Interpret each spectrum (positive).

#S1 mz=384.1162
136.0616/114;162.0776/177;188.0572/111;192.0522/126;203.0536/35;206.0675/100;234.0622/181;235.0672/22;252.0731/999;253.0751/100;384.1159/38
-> C14H17N5O8, seen as [M+H]+. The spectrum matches S-N6-succinyladenosine, O=C(O)CC(Nc1ncnc2c1ncn2C1OC(CO)C(O)C1O)C(=O)O (MSI level 2). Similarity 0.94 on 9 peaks. RT = 0.6 min.
Fragment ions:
- 136.0616: C5H6N5+ protonated adenine
- 162.0776: C7H8N5+
- 188.0572: C8H6N5O+
- 192.0522: C7H6N5O2+
- 206.0675: C8H8N5O2+
- 234.0622: C9H8N5O3+
- 252.0731: C9H10N5O4+
- 384.1159: C14H18N5O8+ (precursor)

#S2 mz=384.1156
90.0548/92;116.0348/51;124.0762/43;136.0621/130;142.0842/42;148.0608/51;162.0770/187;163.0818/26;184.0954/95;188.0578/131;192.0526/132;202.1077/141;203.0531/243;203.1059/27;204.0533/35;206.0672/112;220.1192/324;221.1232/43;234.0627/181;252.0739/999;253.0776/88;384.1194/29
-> C14H17N5O8, [M+H]+: S-N6-succinyladenosine or an isomer (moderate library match). O=C(O)CC(Nc1ncnc2c1ncn2C1OC(CO)C(O)C1O)C(=O)O. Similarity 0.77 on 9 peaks. RT = 0.7 min.
Fragment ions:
- 136.0621: C5H6N5+
- 188.0578: C10H8N2O2+•
- 192.0526: C9H8N2O3+•
- 206.0672: C8H8N5O2+
- 234.0627: C9H8N5O3+
- 252.0739: C11H12N2O5+•
- 384.1194: C14H18N5O8+ (precursor)

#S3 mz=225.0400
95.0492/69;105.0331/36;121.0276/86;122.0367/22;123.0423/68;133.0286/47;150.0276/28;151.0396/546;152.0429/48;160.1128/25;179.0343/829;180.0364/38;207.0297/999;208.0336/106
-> Likely formula C10H8O6 ([M+H]+, ion C10H9O6+). RT = 0.8 min.
Fragment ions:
- 95.0492: C6H7O+
- 121.0276: C7H5O2+
- 133.0286: C8H5O2+ loss of C2H4O4
- 151.0396: C8H7O3+ loss of C2H2O3
- 179.0343: C9H7O4+ loss of CH2O2
- 207.0297: C10H7O5+ loss of H2O

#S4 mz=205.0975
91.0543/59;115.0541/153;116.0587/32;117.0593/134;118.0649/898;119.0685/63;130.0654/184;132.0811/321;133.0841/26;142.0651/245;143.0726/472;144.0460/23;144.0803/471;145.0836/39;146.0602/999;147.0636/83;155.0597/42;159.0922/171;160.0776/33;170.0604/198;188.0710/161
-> Tryptophan, C11H12N2O2, [M+H]+, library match (level 2). SMILES NC(Cc1c[nH]c2ccccc12)C(=O)O. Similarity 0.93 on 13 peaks. RT = 0.9 min.
Fragment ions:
- 91.0543: C7H7+
- 115.0541: C9H7+ loss of C2H6N2O2
- 118.0649: C8H8N+ loss of C3H5NO2
- 130.0654: C9H8N+ indolylmethyl (quinolinium)
- 132.0811: C9H10N+ loss of C2H3NO2
- 142.0651: C10H8N+ loss of CH5NO2
- 143.0726: C10H9N+•
- 144.0803: C10H10N+ loss of CH3NO2
- 146.0602: C9H8NO+ loss of C2H5NO
- 159.0922: C10H11N2+ tryptophan immonium
- 170.0604: C11H8NO+ loss of H2O + NH3
- 188.0710: C11H10NO2+ loss of NH3

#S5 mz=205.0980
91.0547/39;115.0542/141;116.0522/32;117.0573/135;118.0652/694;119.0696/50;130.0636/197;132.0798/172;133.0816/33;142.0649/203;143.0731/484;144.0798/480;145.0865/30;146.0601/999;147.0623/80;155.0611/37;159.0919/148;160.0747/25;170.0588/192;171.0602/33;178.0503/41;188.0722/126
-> C11H12N2O2, seen as [M+H]+. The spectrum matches Tryptophan, NC(Cc1c[nH]c2ccccc12)C(=O)O (MSI level 2). (Indoles and derivatives). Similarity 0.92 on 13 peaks. RT = 1.0 min.
Fragment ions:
- 91.0547: C7H7+
- 115.0542: C9H7+ loss of C2H6N2O2
- 117.0573: C8H7N+•
- 118.0652: C8H8N+ loss of C3H5NO2
- 132.0798: C9H10N+ loss of C2H3NO2
- 142.0649: C10H8N+ loss of CH5NO2
- 143.0731: C10H9N+•
- 144.0798: C10H10N+ loss of CH3NO2
- 146.0601: C9H8NO+ loss of C2H5NO
- 159.0919: C10H11N2+ tryptophan immonium

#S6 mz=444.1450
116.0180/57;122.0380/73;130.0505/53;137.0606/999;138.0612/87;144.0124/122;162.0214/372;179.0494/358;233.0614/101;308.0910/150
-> [M+H]+ of C18H25N3O8S; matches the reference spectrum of COc1cc(CNC(CCC(=O)NC(CS)C(=O)NCC(=O)O)C(=O)O)ccc1O. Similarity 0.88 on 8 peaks. RT = 2.4 min.
Fragment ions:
- 130.0505: C5H8NO3+
- 137.0606: C8H9O2+
- 162.0214: C5H8NO3S+
- 233.0614: C11H11N3OS+•
- 308.0910: C10H18N3O6S+

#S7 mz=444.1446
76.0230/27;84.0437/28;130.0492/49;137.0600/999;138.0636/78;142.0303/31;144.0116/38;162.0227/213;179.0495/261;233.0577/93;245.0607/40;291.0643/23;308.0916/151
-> [M+H]+ of C18H25N3O8S; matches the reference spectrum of C(=O)(NCC(=O)O)C(CS)NC(=O)CCC(NCc1ccc(O)c(OC)c1)C(=O)O. RT = 2.4 min.
Fragment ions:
- 84.0437: C4H6NO+
- 130.0492: C5H8NO3+
- 137.0600: C8H9O2+
- 144.0116: C5H6NO2S+
- 162.0227: C5H8NO3S+
- 179.0495: C13H7O+
- 245.0607: C17H9O2+
- 291.0643: C10H15N2O6S+
- 308.0916: C10H18N3O6S+

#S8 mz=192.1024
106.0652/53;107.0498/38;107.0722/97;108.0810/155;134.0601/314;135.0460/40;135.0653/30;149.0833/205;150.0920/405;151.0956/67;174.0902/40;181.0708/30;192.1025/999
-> Composition C11H14NO2+; not identified further. Class: Pyridines and derivatives. RT = 2.7 min.
Fragment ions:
- 106.0652: C7H8N+ loss of C4H6O2
- 107.0498: C7H7O+ loss of C4H7NO
- 107.0722: C7H9N+•
- 108.0810: C7H10N+ loss of C4H4O2
- 134.0601: C8H8NO+ loss of C3H6O
- 149.0833: C9H11NO+•
- 150.0920: C9H12NO+ loss of C2H2O
- 192.1025: C11H14NO2+ (precursor)

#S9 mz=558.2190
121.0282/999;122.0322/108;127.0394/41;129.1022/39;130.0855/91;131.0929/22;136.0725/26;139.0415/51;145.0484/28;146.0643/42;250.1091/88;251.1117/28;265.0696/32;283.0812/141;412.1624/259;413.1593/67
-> Composition C25H36NO13+; not identified further. RT = 3.3 min.
Fragment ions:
- 121.0282: C7H5O2+
- 127.0394: C6H7O3+
- 130.0855: C6H12NO2+
- 283.0812: C13H15O7+
- 413.1593: C23H25O7+

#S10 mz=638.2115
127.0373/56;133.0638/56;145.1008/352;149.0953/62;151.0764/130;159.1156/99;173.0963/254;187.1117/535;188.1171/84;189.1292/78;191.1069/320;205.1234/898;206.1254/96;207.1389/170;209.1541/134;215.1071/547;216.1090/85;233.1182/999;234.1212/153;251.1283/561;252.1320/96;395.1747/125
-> No confident match or formula. RT = 3.5 min

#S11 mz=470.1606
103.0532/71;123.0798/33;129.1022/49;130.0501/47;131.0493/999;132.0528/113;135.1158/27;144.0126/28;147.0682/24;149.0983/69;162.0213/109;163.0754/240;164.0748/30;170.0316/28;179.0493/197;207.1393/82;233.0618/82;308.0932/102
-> Likely formula C20H27N3O8S ([M+H]+, ion C20H28N3O8S+). Class: Carboxylic acids and derivatives. RT = 3.6 min.
Fragment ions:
- 129.1022: C6H13N2O+
- 130.0501: C5H8NO3+
- 131.0493: C9H7O+
- 162.0213: C5H8NO3S+
- 163.0754: C10H11O2+
Ranked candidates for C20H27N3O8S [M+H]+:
- COc1cc(C=CCSCC(NC(=O)CCC(N)C(=O)O)C(=O)NCC(=O)O)ccc1O 0.23
- COc1cc(C=CCNC(CCC(=O)NC(CS)C(=O)NCC(=O)O)C(=O)O)ccc1O (in silico) 0.05
- something else 0.72

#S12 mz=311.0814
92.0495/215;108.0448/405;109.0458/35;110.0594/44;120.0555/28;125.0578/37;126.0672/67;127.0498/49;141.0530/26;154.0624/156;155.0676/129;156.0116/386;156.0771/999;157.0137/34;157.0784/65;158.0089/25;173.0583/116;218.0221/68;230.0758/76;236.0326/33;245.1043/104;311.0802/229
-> C12H14N4O4S, seen as [M+H]+. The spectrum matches Sulfadimethoxine, COc1cc(NS(=O)(=O)c2ccc(N)cc2)nc(OC)n1 (MSI level 2). The spectrum does not separate it from Sulfadoxine (COc1ncnc(NS(=O)(=O)c2ccc(N)cc2)c1OC). Compound class: Benzenoids > Benzene and substituted derivatives. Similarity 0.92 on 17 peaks. RT = 4.4 min.
Fragment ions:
- 92.0495: C6H6N+
- 108.0448: C6H6NO+
- 110.0594: C6H8NO+
- 127.0498: C5H7N2O2+
- 154.0624: C8H10O3+•
- 156.0116: C6H6NO2S+
- 156.0771: C6H10N3O2+
- 173.0583: C9H7N3O+•
- 218.0221: C6H8N3O4S+ loss of C6H7N
- 245.1043: C12H13N4O2+ loss of H2O2S
- 311.0802: C12H15N4O4S+ (precursor)

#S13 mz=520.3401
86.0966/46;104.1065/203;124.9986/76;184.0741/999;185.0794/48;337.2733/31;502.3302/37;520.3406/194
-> Lipid: LPC 18:2 (C26H50NO7P, [M+H]+). RT = 6.8 min.
Fragment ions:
- 86.0966: C5H12N+
- 104.1065: C5H14NO+
- 184.0741: C5H15NO4P+
- 520.3406: C26H51NO7P+ (precursor)

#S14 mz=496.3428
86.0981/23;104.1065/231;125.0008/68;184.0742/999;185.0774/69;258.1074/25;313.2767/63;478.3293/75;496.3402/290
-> [M+H]+ of LPC 16:0, C24H50NO7P (rule-based lipid annotation). RT = 7.0 min.
Fragment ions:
- 104.1065: C5H14NO+
- 184.0742: C5H15NO4P+
- 478.3293: C24H49NO6P+ loss of H2O
- 496.3402: C24H51NO7P+ (precursor)

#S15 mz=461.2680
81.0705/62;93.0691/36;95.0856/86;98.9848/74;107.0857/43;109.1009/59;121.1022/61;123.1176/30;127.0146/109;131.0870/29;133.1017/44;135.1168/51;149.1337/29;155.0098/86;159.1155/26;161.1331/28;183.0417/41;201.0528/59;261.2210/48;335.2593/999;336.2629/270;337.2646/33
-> Likely formula C23H41O7P ([M+H]+, ion C23H42O7P+). Class: Glycerophospholipids. RT = 7.0 min.
Fragment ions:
- 81.0705: C6H9+
- 95.0856: C7H11+
- 98.9848: H4O4P+
- 107.0857: C8H11+
- 109.1009: C8H13+
- 127.0146: C2H8O4P+
- 133.1017: C10H13+
- 135.1168: C10H15+
- 155.0098: C3H8O5P+
- 183.0417: C5H12O5P+
- 201.0528: C5H14O6P+
- 261.2210: C18H29O+
- 335.2593: C21H35O3+
Ranked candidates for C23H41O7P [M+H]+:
- CCC=CCC=CCC=CCCCCCCCC(=O)OCC(O)COP(=O)(O)OCC 0.44
- CCC=CCC=CCC=CCCCCCCCC(=O)OC(CO)COP(=O)(O)OCC (in silico) 0.04
- something else 0.52

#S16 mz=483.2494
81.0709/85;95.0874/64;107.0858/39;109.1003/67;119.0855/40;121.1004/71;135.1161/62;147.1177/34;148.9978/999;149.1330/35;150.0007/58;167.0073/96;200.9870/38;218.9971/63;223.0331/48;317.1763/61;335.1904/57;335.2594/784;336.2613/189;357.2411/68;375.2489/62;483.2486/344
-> Likely formula C23H41O7P ([M+Na]+, ion C23H41NaO7P+). Class: Glycerophospholipids. RT = 7.1 min.
Fragment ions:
- 109.1003: C8H13+
- 119.0855: C9H11+
- 121.1004: C9H13+
- 135.1161: C10H15+
- 148.9978: C2H7NaO4P+
- 167.0073: C2H9NaO5P+
- 223.0331: C5H13NaO6P+
- 335.2594: C21H35O3+
- 375.2489: C21H36NaO4+
- 483.2486: C23H41NaO7P+ (precursor)
Ranked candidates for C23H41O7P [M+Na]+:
- CCC=CCC=CCC=CCCCCCCCC(=O)OCC(O)COP(=O)(O)OCC 0.43
- CCC=CCC=CCC=CCCCCCCCC(=O)OC(CO)COP(=O)(O)OCC (in silico) 0.03
- something else 0.54

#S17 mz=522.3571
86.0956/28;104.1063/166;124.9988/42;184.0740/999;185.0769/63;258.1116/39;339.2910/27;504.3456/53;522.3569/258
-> [M+H]+ of LPC 18:1, C26H52NO7P (rule-based lipid annotation). RT = 7.2 min.
Fragment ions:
- 104.1063: C5H14NO+
- 124.9988: C2H6O4P+
- 184.0740: C5H15NO4P+
- 504.3456: C26H51NO6P+ loss of H2O
- 522.3569: C26H53NO7P+ (precursor)

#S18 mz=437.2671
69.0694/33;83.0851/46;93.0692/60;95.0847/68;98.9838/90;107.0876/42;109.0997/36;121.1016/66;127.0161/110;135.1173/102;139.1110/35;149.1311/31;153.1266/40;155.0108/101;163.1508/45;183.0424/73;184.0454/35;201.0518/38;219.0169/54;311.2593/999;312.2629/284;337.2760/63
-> Likely formula C21H41O7P ([M+H]+, ion C21H42O7P+). RT = 7.2 min.
Fragment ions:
- 83.0851: C6H11+
- 93.0692: C7H9+
- 95.0847: C7H11+
- 98.9838: H4O4P+
- 121.1016: C9H13+
- 127.0161: C2H8O4P+
- 135.1173: C10H15+
- 153.1266: C10H17O+
- 155.0108: C3H8O5P+
- 183.0424: C5H12O5P+
- 311.2593: C19H35O3+
Ranked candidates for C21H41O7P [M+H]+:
- CCCCCCC=CCCCCCCCC(=O)OCC(O)COP(=O)(O)OCC (in silico) 0.19
- something else 0.81

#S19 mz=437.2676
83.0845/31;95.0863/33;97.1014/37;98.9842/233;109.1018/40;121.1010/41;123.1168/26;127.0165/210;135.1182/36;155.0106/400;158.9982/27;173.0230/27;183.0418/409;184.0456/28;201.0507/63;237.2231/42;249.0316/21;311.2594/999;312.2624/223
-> Likely formula C21H41O7P ([M+H]+, ion C21H42O7P+). RT = 7.3 min.
Fragment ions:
- 98.9842: H4O4P+
- 121.1010: C9H13+
- 155.0106: C3H8O5P+
- 183.0418: C5H12O5P+
- 311.2594: C19H35O3+
Ranked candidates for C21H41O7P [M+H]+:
- CCCCCCC=CCCCCCCCC(=O)OCC(O)COP(=O)(O)OCC (in silico) 0.19
- something else 0.81

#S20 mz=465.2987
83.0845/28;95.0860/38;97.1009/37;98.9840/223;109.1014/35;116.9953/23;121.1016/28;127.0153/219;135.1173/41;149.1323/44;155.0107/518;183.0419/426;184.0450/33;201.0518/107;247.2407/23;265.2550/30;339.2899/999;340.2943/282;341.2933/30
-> Likely formula C23H45O7P ([M+H]+, ion C23H46O7P+). Class: Glycerophospholipids. RT = 8.1 min.
Fragment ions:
- 98.9840: H4O4P+
- 127.0153: C2H8O4P+
- 135.1173: C10H15+
- 149.1323: C11H17+
- 155.0107: C3H8O5P+
- 183.0419: C5H12O5P+
- 201.0518: C5H14O6P+
- 339.2899: C21H39O3+
Ranked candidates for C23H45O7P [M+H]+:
- CCCCCCCCC=CCCCCCCCC(=O)OCC(O)COP(=O)(O)OCC 0.48
- CCCCCCCCC=CCCCCCCCC(=O)OCC(O)COP(=O)(OC)OC 0.19
- something else 0.33

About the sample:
Source given for the study: food metagenome
Instrument: maXis
Preparation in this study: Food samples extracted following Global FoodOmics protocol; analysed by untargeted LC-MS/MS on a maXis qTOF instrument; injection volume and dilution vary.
Material: Cantelope
Method: dilution 1x
Dataset: GFOP - subsets - Qemistree
Tags: food, global foodomics
